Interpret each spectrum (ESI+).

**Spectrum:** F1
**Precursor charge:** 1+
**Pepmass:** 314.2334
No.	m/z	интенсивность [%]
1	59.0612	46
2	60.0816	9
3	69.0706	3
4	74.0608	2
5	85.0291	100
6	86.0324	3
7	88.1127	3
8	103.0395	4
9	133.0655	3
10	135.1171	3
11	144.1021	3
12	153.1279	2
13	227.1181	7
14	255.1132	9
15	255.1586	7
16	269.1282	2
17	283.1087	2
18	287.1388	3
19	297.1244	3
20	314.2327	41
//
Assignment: Level 3: CAR 10:1 | C17H31NO4 | [M+H]+. Retention time: 1.8 min.
Peak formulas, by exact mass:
  60.0816: C3H10N+
  85.0291: C4H5O2+
  103.0395: C4H7O3+
  255.1586: C14H23O4+
  314.2327: C17H32NO4+ precursor

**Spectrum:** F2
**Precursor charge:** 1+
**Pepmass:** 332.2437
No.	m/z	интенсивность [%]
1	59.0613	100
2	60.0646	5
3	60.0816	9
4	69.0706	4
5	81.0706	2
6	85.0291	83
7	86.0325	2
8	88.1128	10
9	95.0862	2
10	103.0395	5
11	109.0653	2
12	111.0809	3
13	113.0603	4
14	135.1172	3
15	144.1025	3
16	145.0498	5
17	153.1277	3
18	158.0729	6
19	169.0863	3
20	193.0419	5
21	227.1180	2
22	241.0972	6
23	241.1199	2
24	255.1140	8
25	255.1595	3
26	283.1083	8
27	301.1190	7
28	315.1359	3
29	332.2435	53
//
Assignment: acylcarnitine; CAR 10:0;O; C17H33NO5; [M+H]+. Retention time: 1.8 min.
Peak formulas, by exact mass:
  60.0816: C3H10N+
  69.0706: C5H9+
  85.0291: C4H5O2+
  88.1128: C5H14N+
  103.0395: C4H7O3+
  113.0603: C6H9O2+
  145.0498: C6H9O4+
  332.2435: C17H34NO5+ precursor

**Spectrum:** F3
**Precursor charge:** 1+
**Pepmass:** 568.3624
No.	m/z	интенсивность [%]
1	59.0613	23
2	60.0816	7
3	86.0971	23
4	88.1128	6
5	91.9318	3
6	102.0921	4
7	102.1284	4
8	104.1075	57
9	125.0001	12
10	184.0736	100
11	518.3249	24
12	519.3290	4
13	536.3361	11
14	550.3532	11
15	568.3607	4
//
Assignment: C27H55NO9P+; most likely C27H54NO9P as [M+H]+. No structure assigned. Class: Glycerophospholipids. Estimated probability 0.99. Retention time: 1.8 min.
Structure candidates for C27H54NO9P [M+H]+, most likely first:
  COC(=O)CCCCCCCCCCCCCCCCC(=O)OCC(O)COP(=O)([O-])OCC[N+](C)(C)C (in silico): 0.14
  none of these: 0.86
Peak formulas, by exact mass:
  60.0816: C3H10N+
  86.0971: C5H12N+
  88.1128: C5H14N+
  104.1075: C5H14NO+
  125.0001: C2H6O4P+
  518.3249: C26H49NO7P+
  536.3361: C26H51NO8P+
  550.3532: C27H53NO8P+
  568.3607: C27H55NO9P+ precursor

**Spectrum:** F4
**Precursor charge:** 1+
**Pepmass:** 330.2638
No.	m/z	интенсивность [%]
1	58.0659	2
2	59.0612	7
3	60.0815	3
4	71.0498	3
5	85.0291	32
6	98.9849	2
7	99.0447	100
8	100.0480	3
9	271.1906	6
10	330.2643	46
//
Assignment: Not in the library, but it fragments like CAR 10:0 offset by +14.0157 = +CH2. Likely C18H35NO4, observed as [M+H]+. The link is tentative. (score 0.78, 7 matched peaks). Retention time: 2.1 min.
Peak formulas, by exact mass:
  58.0659: C3H8N+
  60.0815: C3H10N+
  71.0498: C4H7O+
  85.0291: C4H5O2+
  99.0447: C5H7O2+
  330.2643: C18H36NO4+ precursor

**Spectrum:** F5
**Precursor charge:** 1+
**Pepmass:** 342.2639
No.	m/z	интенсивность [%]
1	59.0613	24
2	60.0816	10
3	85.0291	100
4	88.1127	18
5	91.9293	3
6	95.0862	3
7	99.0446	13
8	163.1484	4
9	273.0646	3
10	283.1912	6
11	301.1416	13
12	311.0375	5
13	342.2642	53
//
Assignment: Lipid: CAR 12:1 (C19H35NO4, [M+H]+). Double-bond position and branching are not determined. Retention time: 2.1 min.
Peak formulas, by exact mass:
  60.0816: C3H10N+
  85.0291: C4H5O2+
  88.1127: C5H14N+
  99.0446: C5H7O2+
  283.1912: C16H27O4+
  342.2642: C19H36NO4+ precursor

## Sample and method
Species: Homo sapiens
Acquired on: Q-Exactive
Preparation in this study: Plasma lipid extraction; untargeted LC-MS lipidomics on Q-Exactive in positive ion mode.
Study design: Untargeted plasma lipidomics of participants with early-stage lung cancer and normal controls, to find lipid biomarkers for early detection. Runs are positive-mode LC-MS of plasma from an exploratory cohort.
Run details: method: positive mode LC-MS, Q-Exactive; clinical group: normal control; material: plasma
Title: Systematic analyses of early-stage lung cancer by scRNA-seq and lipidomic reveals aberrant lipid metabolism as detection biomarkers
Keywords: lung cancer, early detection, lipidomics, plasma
